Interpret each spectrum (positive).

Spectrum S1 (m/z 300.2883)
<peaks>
55.056 [36] C4H7+
57.069 [100] C4H9+
58.067 [30]
62.059 [50] C2H8NO+
67.053 [23] C5H7+
81.070 [30] C6H9+
174.053 [18]
</peaks>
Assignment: Level 3: NAE 16:0 | C18H37NO2 | [M+H]+. Elutes at 2.8 min.

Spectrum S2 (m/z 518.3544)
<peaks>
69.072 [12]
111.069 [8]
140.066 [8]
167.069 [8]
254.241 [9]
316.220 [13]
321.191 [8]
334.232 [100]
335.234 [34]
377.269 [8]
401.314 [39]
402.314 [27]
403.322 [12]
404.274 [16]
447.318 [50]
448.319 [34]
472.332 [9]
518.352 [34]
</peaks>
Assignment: No confident match or formula. Elutes at 2.8 min.

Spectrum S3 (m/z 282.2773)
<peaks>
55.054 [100] C4H7+
57.071 [15] C4H9+
60.079 [7]
67.053 [9] C5H7+
69.070 [36] C5H9+
70.072 [15]
71.086 [5] C5H11+
77.039 [5] C6H5+
78.048 [16]
79.053 [21] C6H7+
83.052 [15]
83.085 [24] C6H11+
93.073 [8]
94.073 [10]
95.083 [16]
97.060 [12]
101.114 [6]
107.084 [12] C8H11+
</peaks>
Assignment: Ion formula C18H36NO+; adduct and structure open. Likely class: Fatty Acyls. Elutes at 3.0 min.

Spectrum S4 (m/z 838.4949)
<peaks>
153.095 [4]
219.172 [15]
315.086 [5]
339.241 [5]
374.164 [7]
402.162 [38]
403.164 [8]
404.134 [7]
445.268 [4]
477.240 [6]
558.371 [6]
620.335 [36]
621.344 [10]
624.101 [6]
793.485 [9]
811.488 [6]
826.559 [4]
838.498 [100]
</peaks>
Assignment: Unassigned. Elutes at 3.1 min.

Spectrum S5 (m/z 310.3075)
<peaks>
51.022 [8] C4H3+
55.055 [61] C4H7+
56.060 [5]
57.070 [100] C4H9+
69.070 [66] C5H9+
71.086 [29] C5H11+
81.070 [5] C6H9+
83.048 [8] C5H7O+
83.086 [63] C6H11+
85.082 [12]
86.061 [8] C4H8NO+
93.075 [5]
97.061 [32]
99.081 [17] C6H11O+
100.080 [19]
121.096 [18]
191.110 [8]
269.109 [5]
</peaks>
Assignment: Ion formula C20H40NO+; adduct and structure open. Elutes at 3.3 min.

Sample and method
Organism: Antarctic bacteria
Acquired on: Agilent QTOF
Medium: M1
Treatment: untreated control
Title: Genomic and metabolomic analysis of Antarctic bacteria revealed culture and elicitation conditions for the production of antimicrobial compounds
Tags: Metabolome, Antarctic, Bacteria
